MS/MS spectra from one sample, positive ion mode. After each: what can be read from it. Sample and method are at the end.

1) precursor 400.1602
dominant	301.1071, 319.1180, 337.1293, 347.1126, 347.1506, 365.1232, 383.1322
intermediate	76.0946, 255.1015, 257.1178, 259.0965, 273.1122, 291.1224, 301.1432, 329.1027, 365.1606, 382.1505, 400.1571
Ion C18H26NO9+, likely [M+NH4]+ of C18H22O9; structure open. RT = 230 s.
Annotated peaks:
- m/z 400.1571 C18H26NO9+ precursor
- m/z 382.1505 C18H24NO8+ (H2O lost)
- m/z 365.1232 C18H21O8+ (H2O + NH3 lost)
- m/z 347.1126 C18H19O7+ (2 H2O + NH3 lost)
- m/z 337.1293 C17H21O7+ (CH5NO2 lost)
- m/z 329.1027 C18H17O6+ (H9NO3 lost)
- m/z 319.1180 C17H19O6+ (CH7NO3 lost)
- m/z 301.1071 C17H17O5+ (CH9NO4 lost)
- m/z 291.1224 C16H19O5+ (C2H7NO4 lost)
- m/z 273.1122 C16H17O4+ (C2H9NO5 lost)
- m/z 259.0965 C15H15O4+ (C3H11NO5 lost)
- m/z 257.1178 C16H17O3+ (C2H9NO6 lost)
- m/z 255.1015 C16H15O3+ (C2H11NO6 lost)

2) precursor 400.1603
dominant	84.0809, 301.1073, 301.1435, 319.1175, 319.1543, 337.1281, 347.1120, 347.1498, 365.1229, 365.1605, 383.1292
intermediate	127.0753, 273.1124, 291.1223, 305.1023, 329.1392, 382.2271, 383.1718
Ion formula C18H26NO9+; adduct and structure open. RT = 256 s.
Annotated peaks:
- m/z 365.1229 C18H21O8+ (H2O + NH3 lost)
- m/z 347.1120 C18H19O7+ (2 H2O + NH3 lost)
- m/z 337.1281 C17H21O7+ (CH5NO2 lost)
- m/z 319.1175 C17H19O6+ (CH7NO3 lost)
- m/z 305.1023 C16H17O6+ (C2H9NO3 lost)
- m/z 301.1073 C17H17O5+ (CH9NO4 lost)
- m/z 291.1223 C16H19O5+ (C2H7NO4 lost)
- m/z 273.1124 C16H17O4+ (C2H9NO5 lost)
- m/z 127.0753 C7H11O2+

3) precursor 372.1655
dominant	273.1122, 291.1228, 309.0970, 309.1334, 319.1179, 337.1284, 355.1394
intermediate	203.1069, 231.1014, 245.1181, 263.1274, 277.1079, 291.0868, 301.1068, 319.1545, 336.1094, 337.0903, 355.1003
Ion C17H26NO8+, likely [M+NH4]+ of C17H22O8; structure open. RT = 230 s.
Annotated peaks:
- m/z 355.1394 C17H23O8+ (NH3 lost)
- m/z 337.1284 C17H21O7+ (H2O + NH3 lost)
- m/z 319.1179 C17H19O6+ (2 H2O + NH3 lost)
- m/z 309.1334 C16H21O6+ (CH5NO2 lost)
- m/z 309.0970 C15H17O7+ (C2H9NO lost)
- m/z 301.1068 C17H17O5+ (H9NO3 lost)
- m/z 291.1228 C16H19O5+ (CH7NO3 lost)
- m/z 291.0868 C15H15O6+ (C2H11NO2 lost)
- m/z 277.1079 C15H17O5+ (C2H9NO3 lost)
- m/z 273.1122 C16H17O4+ (CH9NO4 lost)
- m/z 263.1274 C15H19O4+ (C2H7NO4 lost)
- m/z 245.1181 C15H17O3+ (C2H9NO5 lost)
- m/z 231.1014 C14H15O3+ (C3H11NO5 lost)
- m/z 203.1069 C13H15O2+ (C4H11NO6 lost)

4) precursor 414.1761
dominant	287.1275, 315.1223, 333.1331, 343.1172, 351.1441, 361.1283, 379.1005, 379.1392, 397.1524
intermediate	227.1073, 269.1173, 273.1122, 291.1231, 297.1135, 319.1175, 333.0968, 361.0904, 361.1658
Ion C19H28NO9+, likely [M+NH4]+ of C19H24O9; structure open. RT = 249 s.
Annotated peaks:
- m/z 379.1392 C19H23O8+ (H2O + NH3 lost)
- m/z 361.1283 C19H21O7+ (2 H2O + NH3 lost)
- m/z 351.1441 C18H23O7+ (CH5NO2 lost)
- m/z 343.1172 C19H19O6+ (H9NO3 lost)
- m/z 333.1331 C18H21O6+ (CH7NO3 lost)
- m/z 333.0968 C17H17O7+ (C2H11NO2 lost)
- m/z 319.1175 C17H19O6+ (C2H9NO3 lost)
- m/z 315.1223 C18H19O5+ (CH9NO4 lost)
- m/z 291.1231 C16H19O5+ (C3H9NO4 lost)
- m/z 287.1275 C17H19O4+ (C2H9NO5 lost)
- m/z 273.1122 C16H17O4+ (C3H11NO5 lost)
- m/z 269.1173 C17H17O3+ (C2H11NO6 lost)
- m/z 227.1073 C15H15O2+ (C4H13NO7 lost)

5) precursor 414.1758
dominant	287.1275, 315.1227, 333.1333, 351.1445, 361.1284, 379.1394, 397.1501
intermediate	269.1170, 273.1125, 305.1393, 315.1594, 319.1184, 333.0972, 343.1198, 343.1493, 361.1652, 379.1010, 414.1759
Ion C19H28NO9+, likely [M+NH4]+ of C19H24O9; structure open. RT = 262 s.
Annotated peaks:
- m/z 414.1759 C19H28NO9+ precursor
- m/z 397.1501 C19H25O9+ (NH3 lost)
- m/z 379.1394 C19H23O8+ (H2O + NH3 lost)
- m/z 361.1284 C19H21O7+ (2 H2O + NH3 lost)
- m/z 351.1445 C18H23O7+ (CH5NO2 lost)
- m/z 333.1333 C18H21O6+ (CH7NO3 lost)
- m/z 333.0972 C17H17O7+ (C2H11NO2 lost)
- m/z 319.1184 C17H19O6+ (C2H9NO3 lost)
- m/z 315.1227 C18H19O5+ (CH9NO4 lost)
- m/z 305.1393 C17H21O5+ (C2H7NO4 lost)
- m/z 287.1275 C17H19O4+ (C2H9NO5 lost)
- m/z 273.1125 C16H17O4+ (C3H11NO5 lost)
- m/z 269.1170 C17H17O3+ (C2H11NO6 lost)

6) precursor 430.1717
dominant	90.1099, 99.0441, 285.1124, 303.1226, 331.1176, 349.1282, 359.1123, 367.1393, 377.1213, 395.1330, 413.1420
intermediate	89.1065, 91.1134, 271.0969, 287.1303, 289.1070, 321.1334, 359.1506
Ion C19H28NO10+, likely [M+NH4]+ of C19H24O10; structure open. RT = 239 s.
Annotated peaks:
- m/z 395.1330 C19H23O9+ (H2O + NH3 lost)
- m/z 367.1393 C18H23O8+ (CH5NO2 lost)
- m/z 359.1123 C19H19O7+ (H9NO3 lost)
- m/z 349.1282 C18H21O7+ (CH7NO3 lost)
- m/z 331.1176 C18H19O6+ (CH9NO4 lost)
- m/z 321.1334 C17H21O6+ (C2H7NO4 lost)
- m/z 303.1226 C17H19O5+ (C2H9NO5 lost)
- m/z 289.1070 C16H17O5+ (C3H11NO5 lost)
- m/z 285.1124 C17H17O4+ (C2H11NO6 lost)
- m/z 271.0969 C16H15O4+ (C3H13NO6 lost)
- m/z 99.0441 C5H7O2+

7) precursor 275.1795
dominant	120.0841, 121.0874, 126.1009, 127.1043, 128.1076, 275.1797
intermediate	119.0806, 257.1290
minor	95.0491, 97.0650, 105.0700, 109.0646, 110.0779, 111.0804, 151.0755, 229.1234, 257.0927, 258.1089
Not annotated. RT = 221 s

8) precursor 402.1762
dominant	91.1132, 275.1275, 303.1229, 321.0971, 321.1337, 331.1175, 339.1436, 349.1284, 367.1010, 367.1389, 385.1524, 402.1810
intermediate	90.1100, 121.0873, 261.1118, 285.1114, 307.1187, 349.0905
Ion C18H28NO9+, likely [M+NH4]+ of C18H24O9; structure open. RT = 248 s.
Annotated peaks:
- m/z 367.1389 C18H23O8+ (H2O + NH3 lost)
- m/z 349.1284 C18H21O7+ (2 H2O + NH3 lost)
- m/z 339.1436 C17H23O7+ (CH5NO2 lost)
- m/z 331.1175 C18H19O6+ (H9NO3 lost)
- m/z 321.1337 C17H21O6+ (CH7NO3 lost)
- m/z 321.0971 C16H17O7+ (C2H11NO2 lost)
- m/z 307.1187 C16H19O6+ (C2H9NO3 lost)
- m/z 303.1229 C17H19O5+ (CH9NO4 lost)
- m/z 285.1114 C17H17O4+ (CH11NO5 lost)
- m/z 275.1275 C16H19O4+ (C2H9NO5 lost)
- m/z 261.1118 C15H17O4+ (C3H11NO5 lost)

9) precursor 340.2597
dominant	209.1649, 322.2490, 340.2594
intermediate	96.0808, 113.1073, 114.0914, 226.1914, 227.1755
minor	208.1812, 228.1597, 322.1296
Ion formula C18H34N3O3+; adduct and structure open. Class: Lactams. RT = 227 s.
Annotated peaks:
- m/z 340.2594 C18H34N3O3+ precursor
- m/z 322.2490 C18H32N3O2+ (H2O lost)
- m/z 227.1755 C12H23N2O2+ (C6H11NO lost)
- m/z 226.1914 C12H24N3O+ (C6H10O2 lost)
- m/z 209.1649 C12H21N2O+ (C6H13NO2 lost)
- m/z 114.0914 C6H12NO+
- m/z 113.1073 C6H13N2+
- m/z 96.0808 C6H10N+

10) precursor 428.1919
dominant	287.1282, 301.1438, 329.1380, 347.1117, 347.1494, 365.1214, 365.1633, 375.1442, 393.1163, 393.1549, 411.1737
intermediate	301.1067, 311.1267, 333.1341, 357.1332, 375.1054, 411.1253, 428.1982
Ion C20H30NO9+, likely [M+NH4]+ of C20H26O9; structure open. RT = 273 s.
Annotated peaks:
- m/z 393.1549 C20H25O8+ (H2O + NH3 lost)
- m/z 375.1442 C20H23O7+ (2 H2O + NH3 lost)
- m/z 357.1332 C20H21O6+ (H9NO3 lost)
- m/z 347.1494 C19H23O6+ (CH7NO3 lost)
- m/z 347.1117 C18H19O7+ (C2H11NO2 lost)
- m/z 333.1341 C18H21O6+ (C2H9NO3 lost)
- m/z 329.1380 C19H21O5+ (CH9NO4 lost)
- m/z 301.1438 C18H21O4+ (C2H9NO5 lost)
- m/z 301.1067 C17H17O5+ (C3H13NO4 lost)
- m/z 287.1282 C17H19O4+ (C3H11NO5 lost)

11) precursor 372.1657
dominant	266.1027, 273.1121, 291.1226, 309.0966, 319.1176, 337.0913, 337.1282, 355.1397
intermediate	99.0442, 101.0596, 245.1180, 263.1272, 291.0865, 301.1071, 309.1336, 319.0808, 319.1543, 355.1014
Ion formula C17H26NO8+; adduct and structure open. RT = 225 s.
Annotated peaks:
- m/z 355.1397 C17H23O8+ (NH3 lost)
- m/z 337.1282 C17H21O7+ (H2O + NH3 lost)
- m/z 319.1176 C17H19O6+ (2 H2O + NH3 lost)
- m/z 309.1336 C16H21O6+ (CH5NO2 lost)
- m/z 309.0966 C15H17O7+ (C2H9NO lost)
- m/z 301.1071 C17H17O5+ (H9NO3 lost)
- m/z 291.1226 C16H19O5+ (CH7NO3 lost)
- m/z 291.0865 C15H15O6+ (C2H11NO2 lost)
- m/z 273.1121 C16H17O4+ (CH9NO4 lost)
- m/z 266.1027 C13H16NO5+ (C4H10O3 lost)
- m/z 263.1272 C15H19O4+ (C2H7NO4 lost)
- m/z 245.1180 C15H17O3+ (C2H9NO5 lost)
- m/z 101.0596 C5H9O2+
- m/z 99.0442 C5H7O2+

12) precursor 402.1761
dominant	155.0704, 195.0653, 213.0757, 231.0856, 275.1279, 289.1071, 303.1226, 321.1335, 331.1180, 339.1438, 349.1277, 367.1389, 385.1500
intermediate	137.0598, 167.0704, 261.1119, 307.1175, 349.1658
Ion C18H28NO9+, likely [M+NH4]+ of C18H24O9; structure open. RT = 272 s.
Annotated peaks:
- m/z 385.1500 C18H25O9+ (NH3 lost)
- m/z 367.1389 C18H23O8+ (H2O + NH3 lost)
- m/z 349.1277 C18H21O7+ (2 H2O + NH3 lost)
- m/z 339.1438 C17H23O7+ (CH5NO2 lost)
- m/z 331.1180 C18H19O6+ (H9NO3 lost)
- m/z 321.1335 C17H21O6+ (CH7NO3 lost)
- m/z 307.1175 C16H19O6+ (C2H9NO3 lost)
- m/z 303.1226 C17H19O5+ (CH9NO4 lost)
- m/z 289.1071 C16H17O5+ (C2H11NO4 lost)
- m/z 275.1279 C16H19O4+ (C2H9NO5 lost)
- m/z 261.1119 C15H17O4+ (C3H11NO5 lost)
- m/z 231.0856 C10H15O6+ (C8H13NO3 lost)
- m/z 213.0757 C10H13O5+ (C8H15NO4 lost)
- m/z 195.0653 C10H11O4+
- m/z 167.0704 C9H11O3+
- m/z 155.0704 C8H11O3+
- m/z 137.0598 C8H9O2+

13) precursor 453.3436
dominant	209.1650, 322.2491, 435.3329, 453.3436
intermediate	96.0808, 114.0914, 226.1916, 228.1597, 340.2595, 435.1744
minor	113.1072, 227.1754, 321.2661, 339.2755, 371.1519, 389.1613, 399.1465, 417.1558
Ion formula C24H45N4O4+; adduct and structure open. RT = 267 s.
Annotated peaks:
- m/z 453.3436 C24H45N4O4+ precursor
- m/z 435.3329 C24H43N4O3+ (H2O lost)
- m/z 340.2595 C18H34N3O3+ (C6H11NO lost)
- m/z 339.2755 C18H35N4O2+ (C6H10O2 lost)
- m/z 322.2491 C18H32N3O2+ (C6H13NO2 lost)
- m/z 228.1597 C12H22NO3+
- m/z 227.1754 C12H23N2O2+
- m/z 226.1916 C12H24N3O+
- m/z 209.1650 C12H21N2O+
- m/z 114.0914 C6H12NO+
- m/z 113.1072 C6H13N2+
- m/z 96.0808 C6H10N+

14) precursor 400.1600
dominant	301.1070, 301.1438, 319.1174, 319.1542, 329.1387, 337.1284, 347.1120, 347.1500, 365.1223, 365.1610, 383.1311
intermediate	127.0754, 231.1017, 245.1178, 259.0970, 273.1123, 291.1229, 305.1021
Ion C18H26NO9+, likely [M+NH4]+ of C18H22O9; structure open. RT = 265 s.
Annotated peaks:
- m/z 365.1223 C18H21O8+ (H2O + NH3 lost)
- m/z 347.1120 C18H19O7+ (2 H2O + NH3 lost)
- m/z 337.1284 C17H21O7+ (CH5NO2 lost)
- m/z 319.1174 C17H19O6+ (CH7NO3 lost)
- m/z 305.1021 C16H17O6+ (C2H9NO3 lost)
- m/z 301.1070 C17H17O5+ (CH9NO4 lost)
- m/z 291.1229 C16H19O5+ (C2H7NO4 lost)
- m/z 273.1123 C16H17O4+ (C2H9NO5 lost)
- m/z 259.0970 C15H15O4+ (C3H11NO5 lost)
- m/z 245.1178 C15H17O3+ (C3H9NO6 lost)
- m/z 231.1017 C14H15O3+ (C4H11NO6 lost)
- m/z 127.0754 C7H11O2+

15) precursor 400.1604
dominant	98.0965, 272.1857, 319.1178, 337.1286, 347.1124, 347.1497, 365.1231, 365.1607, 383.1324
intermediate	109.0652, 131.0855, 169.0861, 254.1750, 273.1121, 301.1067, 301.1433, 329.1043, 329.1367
Ion formula C18H26NO9+; adduct and structure open. RT = 237 s.
Annotated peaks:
- m/z 365.1231 C18H21O8+ (H2O + NH3 lost)
- m/z 347.1124 C18H19O7+ (2 H2O + NH3 lost)
- m/z 337.1286 C17H21O7+ (CH5NO2 lost)
- m/z 319.1178 C17H19O6+ (CH7NO3 lost)
- m/z 301.1067 C17H17O5+ (CH9NO4 lost)
- m/z 273.1121 C16H17O4+ (C2H9NO5 lost)
- m/z 254.1750 C14H24NO3+ (C4H2O6 lost)
- m/z 169.0861 C9H13O3+
- m/z 131.0855 C10H11+
- m/z 109.0652 C7H9O+

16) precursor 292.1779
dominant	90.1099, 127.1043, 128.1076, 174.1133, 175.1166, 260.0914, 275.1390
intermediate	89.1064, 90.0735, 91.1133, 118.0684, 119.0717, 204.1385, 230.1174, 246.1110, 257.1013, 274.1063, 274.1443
Unassigned. RT = 259 s

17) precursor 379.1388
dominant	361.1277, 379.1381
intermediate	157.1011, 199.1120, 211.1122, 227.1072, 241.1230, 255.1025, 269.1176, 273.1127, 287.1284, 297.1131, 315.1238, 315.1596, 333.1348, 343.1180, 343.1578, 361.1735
Ion formula C19H23O8+; adduct and structure open. RT = 261 s.
Annotated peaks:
- m/z 379.1381 C19H23O8+ precursor
- m/z 361.1277 C19H21O7+ (H2O lost)
- m/z 343.1180 C19H19O6+ (2 H2O lost)
- m/z 315.1238 C18H19O5+ (CH2O2 + H2O lost)
- m/z 297.1131 C18H17O4+ (CH6O4 lost)
- m/z 287.1284 C17H19O4+ (C2H4O4 lost)
- m/z 273.1127 C16H17O4+ (C3H6O4 lost)
- m/z 269.1176 C17H17O3+ (C2H6O5 lost)
- m/z 255.1025 C16H15O3+ (C3H8O5 lost)
- m/z 241.1230 C16H17O2+ (C3H6O6 lost)
- m/z 227.1072 C15H15O2+ (C4H8O6 lost)
- m/z 211.1122 C15H15O+ (C4H8O7 lost)
- m/z 199.1120 C14H15O+ (C5H8O7 lost)
- m/z 157.1011 C12H13+

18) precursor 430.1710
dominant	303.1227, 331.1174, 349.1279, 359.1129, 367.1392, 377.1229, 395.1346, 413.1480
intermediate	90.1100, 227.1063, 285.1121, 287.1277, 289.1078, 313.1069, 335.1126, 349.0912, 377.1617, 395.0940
Ion C19H28NO10+, likely [M+NH4]+ of C19H24O10; structure open. RT = 224 s.
Annotated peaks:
- m/z 395.1346 C19H23O9+ (H2O + NH3 lost)
- m/z 377.1229 C19H21O8+ (2 H2O + NH3 lost)
- m/z 367.1392 C18H23O8+ (CH5NO2 lost)
- m/z 359.1129 C19H19O7+ (H9NO3 lost)
- m/z 349.1279 C18H21O7+ (CH7NO3 lost)
- m/z 349.0912 C17H17O8+ (C2H11NO2 lost)
- m/z 335.1126 C17H19O7+ (C2H9NO3 lost)
- m/z 331.1174 C18H19O6+ (CH9NO4 lost)
- m/z 313.1069 C18H17O5+ (CH11NO5 lost)
- m/z 303.1227 C17H19O5+ (C2H9NO5 lost)
- m/z 289.1078 C16H17O5+ (C3H11NO5 lost)
- m/z 287.1277 C17H19O4+ (C2H9NO6 lost)
- m/z 285.1121 C17H17O4+ (C2H11NO6 lost)
- m/z 227.1063 C15H15O2+

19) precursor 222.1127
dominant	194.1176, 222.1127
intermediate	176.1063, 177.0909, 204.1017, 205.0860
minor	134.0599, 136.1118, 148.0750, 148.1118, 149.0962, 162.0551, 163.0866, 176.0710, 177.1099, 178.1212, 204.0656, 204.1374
Ion formula C12H16NO3+; adduct and structure open. RT = 250 s.
Annotated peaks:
- m/z 222.1127 C12H16NO3+ precursor
- m/z 205.0860 C12H13O3+ (NH3 lost)
- m/z 204.1017 C12H14NO2+ (H2O lost)
- m/z 194.1176 C11H16NO2+ (CO lost)
- m/z 177.0909 C11H13O2+ (CH3NO lost)
- m/z 176.1063 C11H14NO+ (CH2O2 lost)
- m/z 176.0710 C10H10NO2+ (C2H6O lost)
- m/z 149.0962 C10H13O+ (C2H3NO2 lost)
- m/z 148.1118 C10H14N+ (C2H2O3 lost)
- m/z 148.0750 C9H10NO+ (C3H6O2 lost)

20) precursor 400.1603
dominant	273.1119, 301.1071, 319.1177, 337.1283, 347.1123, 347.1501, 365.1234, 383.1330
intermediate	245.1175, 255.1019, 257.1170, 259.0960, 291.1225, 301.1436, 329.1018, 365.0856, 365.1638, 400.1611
Ion formula C18H26NO9+; adduct and structure open. RT = 224 s.
Annotated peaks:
- m/z 400.1611 C18H26NO9+ precursor
- m/z 383.1330 C18H23O9+ (NH3 lost)
- m/z 365.1234 C18H21O8+ (H2O + NH3 lost)
- m/z 347.1123 C18H19O7+ (2 H2O + NH3 lost)
- m/z 337.1283 C17H21O7+ (CH5NO2 lost)
- m/z 329.1018 C18H17O6+ (H9NO3 lost)
- m/z 319.1177 C17H19O6+ (CH7NO3 lost)
- m/z 301.1071 C17H17O5+ (CH9NO4 lost)
- m/z 291.1225 C16H19O5+ (C2H7NO4 lost)
- m/z 273.1119 C16H17O4+ (C2H9NO5 lost)
- m/z 259.0960 C15H15O4+ (C3H11NO5 lost)
- m/z 257.1170 C16H17O3+ (C2H9NO6 lost)
- m/z 255.1019 C16H15O3+ (C2H11NO6 lost)
- m/z 245.1175 C15H17O3+ (C3H9NO6 lost)

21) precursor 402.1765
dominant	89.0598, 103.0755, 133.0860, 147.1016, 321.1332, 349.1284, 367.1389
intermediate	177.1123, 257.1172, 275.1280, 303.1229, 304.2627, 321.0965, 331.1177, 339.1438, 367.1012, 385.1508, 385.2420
Ion C18H28NO9+, likely [M+NH4]+ of C18H24O9; structure open. RT = 255 s.
Annotated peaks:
- m/z 367.1389 C18H23O8+ (H2O + NH3 lost)
- m/z 349.1284 C18H21O7+ (2 H2O + NH3 lost)
- m/z 339.1438 C17H23O7+ (CH5NO2 lost)
- m/z 331.1177 C18H19O6+ (H9NO3 lost)
- m/z 321.1332 C17H21O6+ (CH7NO3 lost)
- m/z 321.0965 C16H17O7+ (C2H11NO2 lost)
- m/z 303.1229 C17H19O5+ (CH9NO4 lost)
- m/z 275.1280 C16H19O4+ (C2H9NO5 lost)
- m/z 257.1172 C16H17O3+ (C2H11NO6 lost)
- m/z 177.1123 C8H17O4+
- m/z 147.1016 C7H15O3+
- m/z 133.0860 C6H13O3+
- m/z 103.0755 C5H11O2+
- m/z 89.0598 C4H9O2+

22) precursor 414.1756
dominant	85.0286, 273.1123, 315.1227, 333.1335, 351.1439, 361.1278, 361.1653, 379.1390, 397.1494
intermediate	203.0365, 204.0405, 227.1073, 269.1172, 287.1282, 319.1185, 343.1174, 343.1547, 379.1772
Ion formula C19H28NO9+; adduct and structure open. RT = 270 s.
Annotated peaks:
- m/z 397.1494 C19H25O9+ (NH3 lost)
- m/z 379.1390 C19H23O8+ (H2O + NH3 lost)
- m/z 361.1278 C19H21O7+ (2 H2O + NH3 lost)
- m/z 351.1439 C18H23O7+ (CH5NO2 lost)
- m/z 343.1174 C19H19O6+ (H9NO3 lost)
- m/z 333.1335 C18H21O6+ (CH7NO3 lost)
- m/z 319.1185 C17H19O6+ (C2H9NO3 lost)
- m/z 315.1227 C18H19O5+ (CH9NO4 lost)
- m/z 287.1282 C17H19O4+ (C2H9NO5 lost)
- m/z 273.1123 C16H17O4+ (C3H11NO5 lost)
- m/z 269.1172 C17H17O3+ (C2H11NO6 lost)
- m/z 227.1073 C15H15O2+ (C4H13NO7 lost)
- m/z 85.0286 C4H5O2+

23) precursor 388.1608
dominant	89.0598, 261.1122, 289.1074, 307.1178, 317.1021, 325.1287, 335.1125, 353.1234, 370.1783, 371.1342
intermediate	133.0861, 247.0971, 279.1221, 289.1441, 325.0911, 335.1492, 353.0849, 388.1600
Ion C17H26NO9+, likely [M+NH4]+ of C17H22O9; structure open. Class: Prenol lipids. RT = 224 s.
Annotated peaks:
- m/z 388.1600 C17H26NO9+ precursor
- m/z 371.1342 C17H23O9+ (NH3 lost)
- m/z 353.1234 C17H21O8+ (H2O + NH3 lost)
- m/z 335.1125 C17H19O7+ (2 H2O + NH3 lost)
- m/z 325.1287 C16H21O7+ (CH5NO2 lost)
- m/z 325.0911 C15H17O8+ (C2H9NO lost)
- m/z 317.1021 C17H17O6+ (H9NO3 lost)
- m/z 307.1178 C16H19O6+ (CH7NO3 lost)
- m/z 289.1074 C16H17O5+ (CH9NO4 lost)
- m/z 279.1221 C15H19O5+ (C2H7NO4 lost)
- m/z 261.1122 C15H17O4+ (C2H9NO5 lost)
- m/z 247.0971 C14H15O4+ (C3H11NO5 lost)
- m/z 133.0861 C6H13O3+
- m/z 89.0598 C4H9O2+

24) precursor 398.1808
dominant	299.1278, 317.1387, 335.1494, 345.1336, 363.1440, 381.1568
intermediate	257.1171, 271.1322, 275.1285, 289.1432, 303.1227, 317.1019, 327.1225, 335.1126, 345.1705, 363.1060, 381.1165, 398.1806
Ion C19H28NO8+, likely [M+NH4]+ of C19H24O8; structure open. RT = 275 s.
Annotated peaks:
- m/z 398.1806 C19H28NO8+ precursor
- m/z 363.1440 C19H23O7+ (H2O + NH3 lost)
- m/z 345.1336 C19H21O6+ (2 H2O + NH3 lost)
- m/z 335.1494 C18H23O6+ (CH5NO2 lost)
- m/z 335.1126 C17H19O7+ (C2H9NO lost)
- m/z 327.1225 C19H19O5+ (H9NO3 lost)
- m/z 317.1387 C18H21O5+ (CH7NO3 lost)
- m/z 317.1019 C17H17O6+ (C2H11NO2 lost)
- m/z 303.1227 C17H19O5+ (C2H9NO3 lost)
- m/z 299.1278 C18H19O4+ (CH9NO4 lost)
- m/z 289.1432 C17H21O4+ (C2H7NO4 lost)
- m/z 275.1285 C16H19O4+ (C3H9NO4 lost)
- m/z 271.1322 C17H19O3+ (C2H9NO5 lost)
- m/z 257.1171 C16H17O3+ (C3H11NO5 lost)

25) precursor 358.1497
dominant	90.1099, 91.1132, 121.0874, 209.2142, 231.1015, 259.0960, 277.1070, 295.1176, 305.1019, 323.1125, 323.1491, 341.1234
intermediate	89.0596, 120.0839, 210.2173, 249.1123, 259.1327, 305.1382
Ion C16H24NO8+, likely [M+NH4]+ of C16H20O8; structure open. RT = 229 s.
Annotated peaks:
- m/z 341.1234 C16H21O8+ (NH3 lost)
- m/z 323.1125 C16H19O7+ (H2O + NH3 lost)
- m/z 305.1019 C16H17O6+ (2 H2O + NH3 lost)
- m/z 295.1176 C15H19O6+ (CH5NO2 lost)
- m/z 277.1070 C15H17O5+ (CH7NO3 lost)
- m/z 259.0960 C15H15O4+ (CH9NO4 lost)
- m/z 249.1123 C14H17O4+ (C2H7NO4 lost)
- m/z 231.1015 C14H15O3+ (C2H9NO5 lost)
- m/z 89.0596 C4H9O2+

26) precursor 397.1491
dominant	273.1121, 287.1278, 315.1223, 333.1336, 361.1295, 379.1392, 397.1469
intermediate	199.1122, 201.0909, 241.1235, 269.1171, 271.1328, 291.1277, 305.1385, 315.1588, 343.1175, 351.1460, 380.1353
Unknown. RT = 252 s

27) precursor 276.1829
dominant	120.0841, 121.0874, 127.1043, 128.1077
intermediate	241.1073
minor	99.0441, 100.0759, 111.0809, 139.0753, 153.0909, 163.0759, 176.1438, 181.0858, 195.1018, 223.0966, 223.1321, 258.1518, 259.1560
Unassigned. RT = 220 s

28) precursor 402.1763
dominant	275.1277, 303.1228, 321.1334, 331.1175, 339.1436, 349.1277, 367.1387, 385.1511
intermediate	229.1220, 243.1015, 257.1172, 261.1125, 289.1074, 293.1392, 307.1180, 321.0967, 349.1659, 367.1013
Ion C18H28NO9+, likely [M+NH4]+ of C18H24O9; structure open. RT = 262 s.
Annotated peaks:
- m/z 367.1387 C18H23O8+ (H2O + NH3 lost)
- m/z 349.1277 C18H21O7+ (2 H2O + NH3 lost)
- m/z 339.1436 C17H23O7+ (CH5NO2 lost)
- m/z 331.1175 C18H19O6+ (H9NO3 lost)
- m/z 321.1334 C17H21O6+ (CH7NO3 lost)
- m/z 321.0967 C16H17O7+ (C2H11NO2 lost)
- m/z 307.1180 C16H19O6+ (C2H9NO3 lost)
- m/z 303.1228 C17H19O5+ (CH9NO4 lost)
- m/z 293.1392 C16H21O5+ (C2H7NO4 lost)
- m/z 289.1074 C16H17O5+ (C2H11NO4 lost)
- m/z 275.1277 C16H19O4+ (C2H9NO5 lost)
- m/z 261.1125 C15H17O4+ (C3H11NO5 lost)
- m/z 257.1172 C16H17O3+ (C2H11NO6 lost)
- m/z 243.1015 C15H15O3+ (C3H13NO6 lost)
- m/z 229.1220 C15H17O2+ (C3H11NO7 lost)

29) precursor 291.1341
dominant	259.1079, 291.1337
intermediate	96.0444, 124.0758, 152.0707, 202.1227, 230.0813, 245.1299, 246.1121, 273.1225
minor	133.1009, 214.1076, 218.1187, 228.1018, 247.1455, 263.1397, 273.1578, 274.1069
Ion formula C15H19N2O4+; adduct and structure open. RT = 236 s.
Annotated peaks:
- m/z 291.1337 C15H19N2O4+ precursor
- m/z 274.1069 C15H16NO4+ (NH3 lost)
- m/z 263.1397 C14H19N2O3+ (CO lost)
- m/z 259.1079 C14H15N2O3+ (CH4O lost)
- m/z 246.1121 C14H16NO3+ (CH3NO lost)
- m/z 230.0813 C13H12NO3+ (C2H7NO lost)
- m/z 228.1018 C14H14NO2+ (CH5NO2 lost)
- m/z 214.1076 C10H16NO4+ (C5H3N lost)
- m/z 202.1227 C13H16NO+ (C2H3NO3 lost)
- m/z 152.0707 C8H10NO2+ (C7H9NO2 lost)
- m/z 133.1009 C10H13+ (C5H6N2O4 lost)
- m/z 124.0758 C7H10NO+ (C8H9NO3 lost)
- m/z 96.0444 C5H6NO+ (C10H13NO3 lost)

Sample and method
Source given for the study: environmental samples
MS platform: Q Exactive
Study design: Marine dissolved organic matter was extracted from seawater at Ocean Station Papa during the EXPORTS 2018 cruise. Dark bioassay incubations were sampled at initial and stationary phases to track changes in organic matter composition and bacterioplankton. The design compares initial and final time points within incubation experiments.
Material: seawater dissolved organic matter extract
Setting: dark incubation experiment
Time: initial
Extract: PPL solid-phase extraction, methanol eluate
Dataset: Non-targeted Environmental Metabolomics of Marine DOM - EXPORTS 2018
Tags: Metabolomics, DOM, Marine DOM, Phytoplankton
